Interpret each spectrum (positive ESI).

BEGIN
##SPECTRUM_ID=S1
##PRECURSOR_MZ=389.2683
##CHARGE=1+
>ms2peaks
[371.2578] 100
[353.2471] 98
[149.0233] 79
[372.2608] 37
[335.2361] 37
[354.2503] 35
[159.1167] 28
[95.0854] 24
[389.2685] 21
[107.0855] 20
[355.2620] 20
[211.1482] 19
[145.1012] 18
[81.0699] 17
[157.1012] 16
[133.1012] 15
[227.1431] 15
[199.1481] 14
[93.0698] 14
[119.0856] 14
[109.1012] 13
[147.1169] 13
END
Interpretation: Ion formula C24H37O4+; adduct and structure open. Likely class: Steroids and steroid derivatives. (p = 1.00). RT 222 s.
Assigned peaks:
  389.2685 C24H37O4+ precursor
  371.2578 C24H35O3+ (loss of H2O)
  353.2471 C24H33O2+ (loss of 2 H2O)
  335.2361 C24H31O+ (loss of 3 H2O)
  227.1431 C16H19O+ (loss of C8H18O3)
  211.1482 C16H19+ (loss of C8H18O4)
  199.1481 C15H19+ (loss of C9H18O4)
  159.1167 C12H15+
  157.1012 C12H13+
  149.0233 C8H5O3+
  147.1169 C11H15+
  145.1012 C11H13+
  133.1012 C10H13+
  119.0856 C9H11+
  109.1012 C8H13+
  107.0855 C8H11+
  95.0854 C7H11+
  93.0698 C7H9+
  81.0699 C6H9+

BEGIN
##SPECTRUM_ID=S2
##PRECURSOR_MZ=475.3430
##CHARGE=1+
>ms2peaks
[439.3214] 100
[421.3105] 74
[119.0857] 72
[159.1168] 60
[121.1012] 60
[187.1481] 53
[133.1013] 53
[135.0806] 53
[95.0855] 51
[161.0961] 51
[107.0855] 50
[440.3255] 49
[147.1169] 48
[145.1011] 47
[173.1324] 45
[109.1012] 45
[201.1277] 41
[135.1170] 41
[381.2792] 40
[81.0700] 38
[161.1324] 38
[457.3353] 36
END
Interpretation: Ion formula C29H47O5+; adduct and structure open. (p = 1.00). RT 224 s.
Assigned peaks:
  439.3214 C29H43O3+ (loss of 2 H2O)
  421.3105 C29H41O2+ (loss of 3 H2O)
  381.2792 C26H37O2+ (loss of C3H10O3)
  201.1277 C14H17O+
  187.1481 C14H19+
  173.1324 C13H17+
  161.1324 C12H17+
  161.0961 C11H13O+
  159.1168 C12H15+
  147.1169 C11H15+
  145.1011 C11H13+
  135.1170 C10H15+
  135.0806 C9H11O+
  133.1013 C10H13+
  121.1012 C9H13+
  119.0857 C9H11+
  109.1012 C8H13+
  107.0855 C8H11+
  95.0855 C7H11+
  81.0700 C6H9+

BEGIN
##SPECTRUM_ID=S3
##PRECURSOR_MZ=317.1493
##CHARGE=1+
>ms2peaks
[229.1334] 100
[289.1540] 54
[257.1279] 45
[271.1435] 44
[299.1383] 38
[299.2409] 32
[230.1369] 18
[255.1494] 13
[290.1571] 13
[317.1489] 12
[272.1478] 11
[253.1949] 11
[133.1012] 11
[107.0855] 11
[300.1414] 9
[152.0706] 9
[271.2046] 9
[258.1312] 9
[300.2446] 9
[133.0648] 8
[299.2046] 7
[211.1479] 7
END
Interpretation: Ion formula C17H21N2O4+; adduct and structure open. (p = 0.99). RT 225 s.
Assigned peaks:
  317.1489 C17H21N2O4+ precursor
  299.1383 C17H19N2O3+ (loss of H2O)
  289.1540 C16H21N2O3+ (loss of CO)
  271.1435 C16H19N2O2+ (loss of CH2O2)
  257.1279 C15H17N2O2+ (loss of C2H4O2)
  255.1494 C16H19N2O+ (loss of CH2O3)
  229.1334 C14H17N2O+ (loss of C3H4O3)
  211.1479 C16H19+ (loss of CH2N2O4)
  152.0706 C8H10NO2+ (loss of C9H11NO2)
  133.1012 C10H13+ (loss of C7H8N2O4)
  133.0648 C9H9O+ (loss of C8H12N2O3)
  107.0855 C8H11+

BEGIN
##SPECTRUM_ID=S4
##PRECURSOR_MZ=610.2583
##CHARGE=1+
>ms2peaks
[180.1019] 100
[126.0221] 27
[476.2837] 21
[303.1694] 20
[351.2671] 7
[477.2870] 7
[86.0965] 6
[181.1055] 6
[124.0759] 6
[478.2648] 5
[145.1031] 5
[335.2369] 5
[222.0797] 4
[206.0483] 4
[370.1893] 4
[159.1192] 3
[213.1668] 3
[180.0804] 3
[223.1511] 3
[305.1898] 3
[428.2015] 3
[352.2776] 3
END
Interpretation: Unassigned. RT 226 s.

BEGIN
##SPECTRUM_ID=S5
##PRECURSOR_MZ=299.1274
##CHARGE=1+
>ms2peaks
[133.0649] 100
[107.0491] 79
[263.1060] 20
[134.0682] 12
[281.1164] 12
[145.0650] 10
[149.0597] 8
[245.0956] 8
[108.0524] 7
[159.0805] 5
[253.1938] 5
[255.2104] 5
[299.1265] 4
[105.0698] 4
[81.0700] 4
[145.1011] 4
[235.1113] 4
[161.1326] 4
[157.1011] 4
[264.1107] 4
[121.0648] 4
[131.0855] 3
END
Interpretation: Formula C18H18O4, ion [M+H]+. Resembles Enterolactone (O=C1OCC(Cc2cccc(O)c2)C1Cc1cccc(O)c1) but not peak for peak; possibly an isomer. (Furanoid lignans). RT 227 s.
Assigned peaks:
  299.1265 C18H19O4+ precursor
  281.1164 C18H17O3+ (loss of H2O)
  263.1060 C18H15O2+ (loss of 2 H2O)
  245.0956 C18H13O+ (loss of 3 H2O)
  235.1113 C17H15O+ (loss of CH2O2 + H2O)
  159.0805 C11H11O+ (loss of C7H8O3)
  149.0597 C9H9O2+ (loss of C9H10O2)
  145.0650 C10H9O+ (loss of C8H10O3)
  133.0649 C9H9O+ (loss of C9H10O3)
  121.0648 C8H9O+ (loss of C10H10O3)
  107.0491 C7H7O+ (loss of C11H12O3)
  105.0698 C8H9+ (loss of C10H10O4)

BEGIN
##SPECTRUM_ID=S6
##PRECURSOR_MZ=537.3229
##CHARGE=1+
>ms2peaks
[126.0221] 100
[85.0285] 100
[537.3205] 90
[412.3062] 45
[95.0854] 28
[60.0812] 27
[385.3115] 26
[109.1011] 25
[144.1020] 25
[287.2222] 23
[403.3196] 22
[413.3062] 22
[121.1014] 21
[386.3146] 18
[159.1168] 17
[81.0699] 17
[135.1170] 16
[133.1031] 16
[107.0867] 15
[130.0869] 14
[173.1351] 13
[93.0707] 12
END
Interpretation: Likely formula C25H48N2O8S ([M+H]+, ion C25H49N2O8S+). Likely class: Fatty Acyls. (p = 0.92). RT 228 s.
Assigned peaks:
  537.3205 C25H49N2O8S+ precursor
  413.3062 C24H45O3S+ (loss of CH4N2O5)
  412.3062 C23H42NO5+ (loss of C2H7NO3S)
  403.3196 C21H43N2O5+ (loss of C4H6O3S)
  385.3115 C23H45O2S+ (loss of C2H4N2O6)
  287.2222 C16H31O4+
  173.1351 C10H21S+
  159.1168 C12H15+
  144.1020 C7H14NO2+
  135.1170 C10H15+
  130.0869 C6H12NO2+
  126.0221 C2H8NO3S+
  121.1014 C9H13+
  109.1011 C8H13+
  107.0867 C8H11+
  95.0854 C7H11+
  93.0707 C7H9+
  85.0285 C4H5O2+
  81.0699 C6H9+
  60.0812 C3H10N+
Possible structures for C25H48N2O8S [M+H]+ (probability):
  C[N+](C)(C)CC(CC(=O)[O-])OC(=O)CCCCCCCCCCCCCCC(=O)NCCS(=O)(=O)O (in silico): 21%
  other: 79%

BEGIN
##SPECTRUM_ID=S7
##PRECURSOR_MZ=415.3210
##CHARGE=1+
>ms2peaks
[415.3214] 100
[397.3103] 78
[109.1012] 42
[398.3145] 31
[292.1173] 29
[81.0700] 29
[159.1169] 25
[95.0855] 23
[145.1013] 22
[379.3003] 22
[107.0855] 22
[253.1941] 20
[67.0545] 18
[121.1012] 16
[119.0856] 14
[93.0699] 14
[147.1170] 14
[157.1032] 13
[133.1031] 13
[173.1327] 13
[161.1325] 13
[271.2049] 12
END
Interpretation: Ion formula C27H43O3+; adduct and structure open. Likely class: Steroids and steroid derivatives. (p = 1.00). RT 228 s.
Assigned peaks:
  415.3214 C27H43O3+ precursor
  397.3103 C27H41O2+ (loss of H2O)
  379.3003 C27H39O+ (loss of 2 H2O)
  271.2049 C19H27O+ (loss of C8H16O2)
  253.1941 C19H25+ (loss of C8H18O3)
  173.1327 C13H17+
  161.1325 C12H17+
  159.1169 C12H15+
  147.1170 C11H15+
  145.1013 C11H13+
  121.1012 C9H13+
  119.0856 C9H11+
  109.1012 C8H13+
  107.0855 C8H11+
  95.0855 C7H11+
  93.0699 C7H9+
  81.0700 C6H9+
  67.0545 C5H7+

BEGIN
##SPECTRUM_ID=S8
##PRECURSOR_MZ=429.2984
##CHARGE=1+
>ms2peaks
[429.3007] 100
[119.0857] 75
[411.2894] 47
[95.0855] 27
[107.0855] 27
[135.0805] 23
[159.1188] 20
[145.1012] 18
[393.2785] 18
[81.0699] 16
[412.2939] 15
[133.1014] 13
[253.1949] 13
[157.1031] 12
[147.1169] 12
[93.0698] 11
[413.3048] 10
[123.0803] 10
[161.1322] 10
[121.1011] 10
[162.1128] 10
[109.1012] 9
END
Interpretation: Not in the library, but it fragments like 9-acetyl-17-hydroxy-10,14-dimethyl-20-oxahexacyclo[11.9.0.0<2,10>.0<4,9>.0<14, 19>.0<19,21>]docosane (CC(=O)C12CCCCC1CC1C3CC4OC45CC(O)CCC5(C)C3CCC12C) offset by +42.0106 = +C2H2O. That gives C27H40O4 ([M+H]+). The link is tentative. RT 228 s.
Assigned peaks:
  429.3007 C27H41O4+ precursor
  411.2894 C27H39O3+ (loss of H2O)
  393.2785 C27H37O2+ (loss of 2 H2O)
  161.1322 C12H17+
  147.1169 C11H15+
  145.1012 C11H13+
  135.0805 C9H11O+
  133.1014 C10H13+
  123.0803 C8H11O+
  121.1011 C9H13+
  119.0857 C9H11+
  109.1012 C8H13+
  107.0855 C8H11+
  95.0855 C7H11+
  93.0698 C7H9+
  81.0699 C6H9+

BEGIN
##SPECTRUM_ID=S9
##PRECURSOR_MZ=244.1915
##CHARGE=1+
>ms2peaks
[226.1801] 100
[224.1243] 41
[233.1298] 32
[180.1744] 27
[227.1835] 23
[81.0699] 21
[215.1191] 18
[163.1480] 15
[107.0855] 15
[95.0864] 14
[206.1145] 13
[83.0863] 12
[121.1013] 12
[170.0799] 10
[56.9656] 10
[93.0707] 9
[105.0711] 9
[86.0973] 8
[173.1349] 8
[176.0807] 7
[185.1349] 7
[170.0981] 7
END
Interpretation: Likely formula C13H25NO3 ([M+H]+, ion C13H26NO3+). (p = 0.95). RT 228 s.
Assigned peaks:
  226.1801 C13H24NO2+ (loss of H2O)
  180.1744 C12H22N+ (loss of CH2O2 + H2O)
  163.1480 C12H19+ (loss of CH7NO3)
  121.1013 C9H13+ (loss of C4H13NO3)
  107.0855 C8H11+ (loss of C5H15NO3)
  95.0864 C7H11+ (loss of C6H15NO3)
  93.0707 C7H9+ (loss of C6H17NO3)
  86.0973 C5H12N+ (loss of C8H14O3)
  83.0863 C6H11+ (loss of C7H15NO3)
  81.0699 C6H9+ (loss of C7H17NO3)
Possible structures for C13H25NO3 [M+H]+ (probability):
  12-formamidododecanoic acid, O=CNCCCCCCCCCCCC(=O)O: 11%
  other: 89%

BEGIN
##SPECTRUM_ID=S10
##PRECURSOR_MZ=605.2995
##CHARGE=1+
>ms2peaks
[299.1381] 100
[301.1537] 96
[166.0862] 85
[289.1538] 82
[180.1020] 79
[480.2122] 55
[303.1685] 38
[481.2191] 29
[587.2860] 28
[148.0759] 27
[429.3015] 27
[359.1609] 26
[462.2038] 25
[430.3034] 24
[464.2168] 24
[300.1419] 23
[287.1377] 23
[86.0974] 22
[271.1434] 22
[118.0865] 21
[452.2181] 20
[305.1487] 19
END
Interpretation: Likely formula C33H40N4O7 ([M+H]+, ion C33H41N4O7+). Likely class: Tetrapyrroles and derivatives. (p = 0.92). RT 229 s.
Assigned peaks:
  587.2860 C33H39N4O6+ (loss of H2O)
  481.2191 C28H33O7+ (loss of C5H8N4)
  480.2122 C26H30N3O6+ (loss of C7H11NO)
  464.2168 C26H30N3O5+ (loss of C7H11NO2)
  452.2181 C25H30N3O5+ (loss of C8H11NO2)
  359.1609 C19H23N2O5+
  305.1487 C16H21N2O4+
  301.1537 C17H21N2O3+
  299.1381 C17H19N2O3+
  289.1538 C16H21N2O3+
  287.1377 C16H19N2O3+
  271.1434 C16H19N2O2+
  180.1020 C10H14NO2+
  166.0862 C9H12NO2+
  148.0759 C9H10NO+
  118.0865 C5H12NO2+
  86.0974 C5H12N+

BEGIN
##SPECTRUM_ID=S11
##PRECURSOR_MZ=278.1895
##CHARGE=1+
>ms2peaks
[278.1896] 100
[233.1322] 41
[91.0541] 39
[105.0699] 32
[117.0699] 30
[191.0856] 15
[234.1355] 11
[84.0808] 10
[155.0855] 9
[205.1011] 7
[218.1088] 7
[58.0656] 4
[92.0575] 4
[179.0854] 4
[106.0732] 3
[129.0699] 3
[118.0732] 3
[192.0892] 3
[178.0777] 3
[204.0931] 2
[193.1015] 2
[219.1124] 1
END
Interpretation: [M+H]+ of Amitriptyline (C20H23N); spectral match. CN(C)CCC=C1c2ccccc2CCc2ccccc21. Compound class: Benzenoids / Dibenzocycloheptenes. RT 229 s.
Assigned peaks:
  278.1896 C20H24N+ precursor
  233.1322 C18H17+ (loss of C2H7N)
  218.1088 C17H14+•
  205.1011 C16H13+ (loss of C4H11N)
  193.1015 C15H13+ (loss of C5H11N)
  191.0856 C15H11+ (loss of C5H13N)
  179.0854 C14H11+ (loss of C6H13N)
  155.0855 C12H11+ (loss of C8H13N)
  129.0699 C10H9+ (loss of C10H15N)
  117.0699 C9H9+ (loss of C11H15N)
  105.0699 C8H9+ (loss of C12H15N)
  91.0541 C7H7+ benzyl/tropylium
  84.0808 C5H10N+ (loss of C15H14)
  58.0656 C3H8N+ dimethyliminium

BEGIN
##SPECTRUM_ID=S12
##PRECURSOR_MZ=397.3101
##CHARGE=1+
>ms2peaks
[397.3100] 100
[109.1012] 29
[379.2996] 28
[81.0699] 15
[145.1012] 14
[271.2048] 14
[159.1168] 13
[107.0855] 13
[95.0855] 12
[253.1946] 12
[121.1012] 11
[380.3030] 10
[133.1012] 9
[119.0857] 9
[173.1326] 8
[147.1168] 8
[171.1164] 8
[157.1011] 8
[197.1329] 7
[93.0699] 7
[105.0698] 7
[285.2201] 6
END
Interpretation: Ion formula C27H41O2+; adduct and structure open. Likely class: Steroids and steroid derivatives. (p = 1.00). RT 229 s.
Assigned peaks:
  397.3100 C27H41O2+ precursor
  379.2996 C27H39O+ (loss of H2O)
  285.2201 C20H29O+ (loss of C7H12O)
  271.2048 C19H27O+ (loss of C8H14O)
  253.1946 C19H25+ (loss of C8H16O2)
  197.1329 C15H17+
  173.1326 C13H17+
  171.1164 C13H15+
  159.1168 C12H15+
  157.1011 C12H13+
  147.1168 C11H15+
  145.1012 C11H13+
  133.1012 C10H13+
  121.1012 C9H13+
  119.0857 C9H11+
  109.1012 C8H13+
  107.0855 C8H11+
  105.0698 C8H9+
  95.0855 C7H11+
  93.0699 C7H9+
  81.0699 C6H9+

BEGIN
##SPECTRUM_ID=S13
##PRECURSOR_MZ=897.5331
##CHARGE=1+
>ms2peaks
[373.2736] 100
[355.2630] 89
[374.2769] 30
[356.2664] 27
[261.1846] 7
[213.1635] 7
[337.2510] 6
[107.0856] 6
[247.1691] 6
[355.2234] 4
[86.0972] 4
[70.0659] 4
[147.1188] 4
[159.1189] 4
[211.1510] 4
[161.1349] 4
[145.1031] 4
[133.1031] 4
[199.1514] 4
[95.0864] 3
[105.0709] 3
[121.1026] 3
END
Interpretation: Not annotated. RT 232 s.

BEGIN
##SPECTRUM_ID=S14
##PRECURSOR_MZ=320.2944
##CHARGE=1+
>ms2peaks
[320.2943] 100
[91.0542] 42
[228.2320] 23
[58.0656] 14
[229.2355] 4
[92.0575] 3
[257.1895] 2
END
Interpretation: Likely formula C21H38NO ([M]+, ion C21H38NO+). Likely class: Benzene and substituted derivatives. (p = 0.94). RT 232 s.
Assigned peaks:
  320.2943 C21H38NO+ precursor
  228.2320 C14H30NO+ (loss of C7H8)
  91.0542 C7H7+
  58.0656 C3H8N+
Possible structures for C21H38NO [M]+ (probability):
  benzyl-(12-hydroxydodecyl)-dimethylazanium, C[N+](C)(CCCCCCCCCCCCO)Cc1ccccc1: 49%
  benzyl-(11-hydroxydodecyl)-dimethylazanium, CC(O)CCCCCCCCCC[N+](C)(C)Cc1ccccc1: 8%
  benzyl-(2-hydroxydodecyl)-dimethylazanium, CCCCCCCCCCC(O)C[N+](C)(C)Cc1ccccc1: 5%
  other: 38%

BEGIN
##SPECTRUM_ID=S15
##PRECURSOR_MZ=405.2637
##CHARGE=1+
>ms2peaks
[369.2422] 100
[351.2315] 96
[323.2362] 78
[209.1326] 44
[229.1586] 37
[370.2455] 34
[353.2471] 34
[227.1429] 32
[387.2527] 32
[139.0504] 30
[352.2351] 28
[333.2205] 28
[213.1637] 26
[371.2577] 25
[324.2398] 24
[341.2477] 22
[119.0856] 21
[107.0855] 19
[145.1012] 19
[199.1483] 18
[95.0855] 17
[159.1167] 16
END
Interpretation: Likely formula C24H36O5 ([M+H]+, ion C24H37O5+). Likely class: Steroids and steroid derivatives. (p = 0.93). RT 232 s.
Assigned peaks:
  387.2527 C24H35O4+ (loss of H2O)
  369.2422 C24H33O3+ (loss of 2 H2O)
  351.2315 C24H31O2+ (loss of 3 H2O)
  341.2477 C23H33O2+ (loss of CH2O2 + H2O)
  333.2205 C24H29O+ (loss of H8O4)
  323.2362 C23H31O+ (loss of CH6O4)
  229.1586 C16H21O+ (loss of C8H16O4)
  227.1429 C16H19O+ (loss of C8H18O4)
  213.1637 C16H21+ (loss of C8H16O5)
  209.1326 C16H17+ (loss of C8H20O5)
  199.1483 C15H19+
  159.1167 C12H15+
  145.1012 C11H13+
  119.0856 C9H11+
  107.0855 C8H11+
  95.0855 C7H11+
Possible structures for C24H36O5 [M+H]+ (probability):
  7beta-hydroxy-3,12-dioxo-5beta-cholan-24-oate, CC(CCC(=O)O)C1CCC2C3C(O)CC4CC(=O)CCC4(C)C3CC(=O)C12C: 10%
  other: 90%

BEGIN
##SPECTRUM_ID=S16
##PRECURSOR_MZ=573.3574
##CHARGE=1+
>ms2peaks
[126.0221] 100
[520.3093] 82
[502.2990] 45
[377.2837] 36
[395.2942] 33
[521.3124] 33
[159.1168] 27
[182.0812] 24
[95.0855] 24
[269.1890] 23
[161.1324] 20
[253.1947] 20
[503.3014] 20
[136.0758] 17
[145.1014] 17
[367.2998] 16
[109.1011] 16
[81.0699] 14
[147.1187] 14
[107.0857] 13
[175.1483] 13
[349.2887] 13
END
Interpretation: Likely formula C29H49NO7S ([M+NH4]+, ion C29H53N2O7S+). Likely class: Steroids and steroid derivatives. (p = 0.92). RT 233 s.
Assigned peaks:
  520.3093 C29H46NO5S+ (loss of 2 H2O + NH3)
  502.2990 C29H44NO4S+ (loss of H9NO3)
  367.2998 C26H39O+
  269.1890 C19H25O+
  253.1947 C19H25+
  182.0812 C9H12NO3+
  175.1483 C13H19+
  161.1324 C12H17+
  159.1168 C12H15+
  145.1014 C11H13+
  136.0758 C8H10NO+
  126.0221 C2H8NO3S+
  109.1011 C8H13+
  107.0857 C8H11+
  95.0855 C7H11+
  81.0699 C6H9+

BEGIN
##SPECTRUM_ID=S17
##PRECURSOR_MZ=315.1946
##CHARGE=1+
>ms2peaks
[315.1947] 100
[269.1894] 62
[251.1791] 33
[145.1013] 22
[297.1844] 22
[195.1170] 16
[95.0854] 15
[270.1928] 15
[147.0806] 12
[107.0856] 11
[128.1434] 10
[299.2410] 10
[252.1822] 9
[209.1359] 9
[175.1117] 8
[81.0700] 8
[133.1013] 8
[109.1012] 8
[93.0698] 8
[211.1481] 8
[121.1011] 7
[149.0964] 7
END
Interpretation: Ion formula C20H27O3+; adduct and structure open. Likely class: Prenol lipids. (p = 1.00). RT 233 s.
Assigned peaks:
  315.1947 C20H27O3+ precursor
  297.1844 C20H25O2+ (loss of H2O)
  269.1894 C19H25O+ (loss of CH2O2)
  251.1791 C19H23+ (loss of CH2O2 + H2O)
  211.1481 C16H19+ (loss of C4H8O3)
  195.1170 C15H15+ (loss of C5H12O3)
  175.1117 C12H15O+ (loss of C8H12O2)
  149.0964 C10H13O+ (loss of C10H14O2)
  147.0806 C10H11O+ (loss of C10H16O2)
  145.1013 C11H13+ (loss of C9H14O3)
  133.1013 C10H13+ (loss of C10H14O3)
  121.1011 C9H13+ (loss of C11H14O3)
  109.1012 C8H13+
  107.0856 C8H11+
  95.0854 C7H11+
  93.0698 C7H9+
  81.0700 C6H9+
Possible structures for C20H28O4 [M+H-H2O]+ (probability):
  CC(C)(O)c1ccc2c(c1)C(O)CC1C(C)(C(=O)O)CCCC21C: 16%
  other: 84%

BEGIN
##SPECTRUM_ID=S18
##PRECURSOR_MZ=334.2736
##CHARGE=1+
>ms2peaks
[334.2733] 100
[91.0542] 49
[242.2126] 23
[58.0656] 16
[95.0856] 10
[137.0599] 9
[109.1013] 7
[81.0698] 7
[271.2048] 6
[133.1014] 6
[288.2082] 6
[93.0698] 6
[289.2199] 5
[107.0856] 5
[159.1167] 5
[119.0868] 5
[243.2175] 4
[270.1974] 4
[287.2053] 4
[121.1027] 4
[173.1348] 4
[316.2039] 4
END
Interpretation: Likely formula C21H36NO2 ([M]+, ion C21H36NO2+). (p = 0.90). RT 234 s.
Assigned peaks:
  334.2733 C21H36NO2+ precursor
  288.2082 C19H28O2+•
  271.2048 C19H27O+ (loss of C2H9NO)
  242.2126 C14H28NO2+ (loss of C7H8)
  159.1167 C12H15+ (loss of C9H21NO2)
  137.0599 C8H9O2+ (loss of C13H27N)
  133.1014 C10H13+
  109.1013 C8H13+
  107.0856 C8H11+
  95.0856 C7H11+
  93.0698 C7H9+
  91.0542 C7H7+
  81.0698 C6H9+
  58.0656 C3H8N+
Possible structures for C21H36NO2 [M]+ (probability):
  C[N+](C)(CCCCCCCCCCCC(=O)O)Cc1ccccc1 (in silico): 22%
  other: 78%

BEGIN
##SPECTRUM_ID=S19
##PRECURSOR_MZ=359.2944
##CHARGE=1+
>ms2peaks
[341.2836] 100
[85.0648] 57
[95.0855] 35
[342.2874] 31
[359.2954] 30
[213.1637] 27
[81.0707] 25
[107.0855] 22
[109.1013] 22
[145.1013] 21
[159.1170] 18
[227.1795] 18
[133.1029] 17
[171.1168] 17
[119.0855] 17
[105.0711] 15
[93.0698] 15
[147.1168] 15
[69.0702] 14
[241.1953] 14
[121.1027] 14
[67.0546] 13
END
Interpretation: Ion formula C24H39O2+; adduct and structure open. Likely class: Steroids and steroid derivatives. (p = 1.00). RT 235 s.
Assigned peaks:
  359.2954 C24H39O2+ precursor
  341.2836 C24H37O+ (loss of H2O)
  241.1953 C18H25+ (loss of C6H14O2)
  227.1795 C17H23+ (loss of C7H16O2)
  213.1637 C16H21+ (loss of C8H18O2)
  171.1168 C13H15+ (loss of C11H24O2)
  159.1170 C12H15+
  147.1168 C11H15+
  145.1013 C11H13+
  119.0855 C9H11+
  109.1013 C8H13+
  107.0855 C8H11+
  95.0855 C7H11+
  93.0698 C7H9+
  85.0648 C5H9O+
  81.0707 C6H9+
  69.0702 C5H9+
  67.0546 C5H7+

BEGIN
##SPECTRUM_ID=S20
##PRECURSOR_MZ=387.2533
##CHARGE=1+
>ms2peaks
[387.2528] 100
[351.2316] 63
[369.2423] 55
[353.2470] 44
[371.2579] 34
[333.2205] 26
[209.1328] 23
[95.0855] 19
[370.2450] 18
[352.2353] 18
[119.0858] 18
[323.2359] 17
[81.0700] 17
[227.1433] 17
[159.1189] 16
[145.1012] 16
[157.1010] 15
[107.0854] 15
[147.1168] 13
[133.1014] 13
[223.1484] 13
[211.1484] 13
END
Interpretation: Ion formula C24H35O4+; adduct and structure open. Likely class: Steroids and steroid derivatives. (p = 1.00) May be an in-source fragment of S15. RT 235 s.
Assigned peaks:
  387.2528 C24H35O4+ precursor
  369.2423 C24H33O3+ (loss of H2O)
  351.2316 C24H31O2+ (loss of 2 H2O)
  333.2205 C24H29O+ (loss of 3 H2O)
  323.2359 C23H31O+ (loss of CH2O2 + H2O)
  227.1433 C16H19O+ (loss of C8H16O3)
  223.1484 C17H19+ (loss of C7H16O4)
  211.1484 C16H19+ (loss of C8H16O4)
  209.1328 C16H17+ (loss of C8H18O4)
  157.1010 C12H13+
  147.1168 C11H15+
  145.1012 C11H13+
  133.1014 C10H13+
  119.0858 C9H11+
  107.0854 C8H11+
  95.0855 C7H11+
  81.0700 C6H9+

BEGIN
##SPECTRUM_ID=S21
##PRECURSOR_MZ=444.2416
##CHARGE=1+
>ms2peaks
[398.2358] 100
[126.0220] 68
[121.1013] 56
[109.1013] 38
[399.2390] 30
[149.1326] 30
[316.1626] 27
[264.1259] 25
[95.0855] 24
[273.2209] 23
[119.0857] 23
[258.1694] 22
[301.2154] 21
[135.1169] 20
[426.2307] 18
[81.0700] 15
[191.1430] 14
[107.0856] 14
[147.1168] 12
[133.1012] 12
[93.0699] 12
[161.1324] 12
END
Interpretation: Likely formula C22H37NO6S ([M+H]+, ion C22H38NO6S+). Likely class: Prenol lipids. (p = 0.85). RT 235 s.
Assigned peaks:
  426.2307 C22H36NO5S+ (loss of H2O)
  398.2358 C21H36NO4S+ (loss of CH2O2)
  301.2154 C20H29O2+ (loss of C2H9NO4S)
  273.2209 C19H29O+ (loss of C3H9NO5S)
  264.1259 C11H22NO4S+ (loss of C11H16O2)
  258.1694 C13H24NO4+ (loss of C9H14O2S)
  191.1430 C13H19O+
  161.1324 C12H17+
  149.1326 C11H17+
  147.1168 C11H15+
  135.1169 C10H15+
  133.1012 C10H13+
  126.0220 C2H8NO3S+
  121.1013 C9H13+
  119.0857 C9H11+
  109.1013 C8H13+
  107.0856 C8H11+
  95.0855 C7H11+
  93.0699 C7H9+
  81.0700 C6H9+

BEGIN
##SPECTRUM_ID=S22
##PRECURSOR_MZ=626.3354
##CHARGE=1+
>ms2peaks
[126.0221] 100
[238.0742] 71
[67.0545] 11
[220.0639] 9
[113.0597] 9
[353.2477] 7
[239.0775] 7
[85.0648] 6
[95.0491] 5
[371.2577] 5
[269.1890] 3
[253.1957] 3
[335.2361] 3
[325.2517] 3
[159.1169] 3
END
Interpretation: Unassigned. RT 236 s.

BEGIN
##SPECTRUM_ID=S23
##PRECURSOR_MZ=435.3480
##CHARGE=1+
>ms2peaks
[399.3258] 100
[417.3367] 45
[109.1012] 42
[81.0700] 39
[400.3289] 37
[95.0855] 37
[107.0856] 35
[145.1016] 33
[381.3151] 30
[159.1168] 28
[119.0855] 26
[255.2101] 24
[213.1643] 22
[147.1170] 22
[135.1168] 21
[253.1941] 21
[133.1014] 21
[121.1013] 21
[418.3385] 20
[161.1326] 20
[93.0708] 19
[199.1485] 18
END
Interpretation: Ion formula C27H47O4+; adduct and structure open. Likely class: Steroids and steroid derivatives. (p = 1.00). RT 236 s.
Assigned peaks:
  417.3367 C27H45O3+ (loss of H2O)
  399.3258 C27H43O2+ (loss of 2 H2O)
  381.3151 C27H41O+ (loss of 3 H2O)
  213.1643 C16H21+
  199.1485 C15H19+
  161.1326 C12H17+
  159.1168 C12H15+
  147.1170 C11H15+
  145.1016 C11H13+
  135.1168 C10H15+
  133.1014 C10H13+
  121.1013 C9H13+
  119.0855 C9H11+
  109.1012 C8H13+
  107.0856 C8H11+
  95.0855 C7H11+
  93.0708 C7H9+
  81.0700 C6H9+

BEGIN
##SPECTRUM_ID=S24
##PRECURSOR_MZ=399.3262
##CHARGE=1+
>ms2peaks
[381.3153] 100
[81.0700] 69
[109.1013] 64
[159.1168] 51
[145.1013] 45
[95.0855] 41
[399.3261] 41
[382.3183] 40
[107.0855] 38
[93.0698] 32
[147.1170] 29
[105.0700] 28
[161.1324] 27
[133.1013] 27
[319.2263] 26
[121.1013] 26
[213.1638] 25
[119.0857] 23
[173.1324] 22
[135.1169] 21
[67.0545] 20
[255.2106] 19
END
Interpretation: Ion formula C27H43O2+; adduct and structure open. Likely class: Steroids and steroid derivatives. (p = 1.00). RT 237 s.
Assigned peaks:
  399.3261 C27H43O2+ precursor
  381.3153 C27H41O+ (loss of H2O)
  255.2106 C19H27+ (loss of C8H16O2)
  213.1638 C16H21+ (loss of C11H22O2)
  173.1324 C13H17+
  161.1324 C12H17+
  159.1168 C12H15+
  147.1170 C11H15+
  145.1013 C11H13+
  135.1169 C10H15+
  133.1013 C10H13+
  121.1013 C9H13+
  119.0857 C9H11+
  109.1013 C8H13+
  107.0855 C8H11+
  105.0700 C8H9+
  95.0855 C7H11+
  93.0698 C7H9+
  81.0700 C6H9+
  67.0545 C5H7+

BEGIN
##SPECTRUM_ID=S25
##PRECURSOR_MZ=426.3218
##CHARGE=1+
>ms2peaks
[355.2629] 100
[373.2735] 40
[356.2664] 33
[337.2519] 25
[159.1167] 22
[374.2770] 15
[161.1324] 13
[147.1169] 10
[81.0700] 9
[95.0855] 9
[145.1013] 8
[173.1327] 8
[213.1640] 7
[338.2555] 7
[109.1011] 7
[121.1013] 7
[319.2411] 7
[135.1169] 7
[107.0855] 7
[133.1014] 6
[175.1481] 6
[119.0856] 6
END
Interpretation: cholic acid, CC(CCC(=O)O)C1CCC2C3C(O)CC4CC(O)CCC4(C)C3CC(O)C12C or a close isomer (C24H40O5, [M+NH4]+). Likely class: Steroids and steroid derivatives. (p = 0.98). RT 239 s.
Assigned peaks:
  373.2735 C24H37O3+ (loss of 2 H2O + NH3)
  355.2629 C24H35O2+ (loss of H9NO3)
  337.2519 C24H33O+ (loss of H11NO4)
  213.1640 C16H21+
  175.1481 C13H19+
  173.1327 C13H17+
  161.1324 C12H17+
  159.1167 C12H15+
  147.1169 C11H15+
  145.1013 C11H13+
  135.1169 C10H15+
  133.1014 C10H13+
  121.1013 C9H13+
  119.0856 C9H11+
  109.1011 C8H13+
  107.0855 C8H11+
  95.0855 C7H11+
  81.0700 C6H9+
Possible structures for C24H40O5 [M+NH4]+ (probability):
  cholic acid, CC(CCC(=O)O)C1CCC2C3C(O)CC4CC(O)CCC4(C)C3CC(O)C12C: 45%
  Muricholic acid, CC(CCC(=O)O)C1CCC2C3C(O)C(O)C4CC(O)CCC4(C)C3CCC12C: 10%
  CC(CCC(=O)O)C1C(O)CC2C3C(O)CC4CCCCC4(C)C3CC(O)C21C: 7%
  CC(CCC(=O)O)C1CC(O)C2C3CCC4CC(O)CCC4(C)C3C(O)CC12C: 5%
  1,3,12-Trihydroxycholan-24-oic acid, CC(CCC(=O)O)C1CCC2C3CCC4CC(O)CC(O)C4(C)C3CC(O)C12C: 4%
  other: 29%

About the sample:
Organism: Mus musculus
Instrument: Q-Exactive
Study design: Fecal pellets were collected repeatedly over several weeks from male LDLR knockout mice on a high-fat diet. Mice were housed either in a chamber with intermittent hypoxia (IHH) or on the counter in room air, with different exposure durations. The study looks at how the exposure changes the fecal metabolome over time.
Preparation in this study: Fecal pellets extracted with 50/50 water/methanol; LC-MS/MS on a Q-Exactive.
Sample: setting: In chamber; material: feces; genotype: LDLR knockout; latitude and longitude as deposited: 32.84 N, 117.26 W; dose: 4 weeks; extract: 50/50 water/methanol; treatment: intermittent hypoxia (IHH); time: collection 9; cage: 9; medium: high-fat diet
Title: Mouse Fecal Metabolites
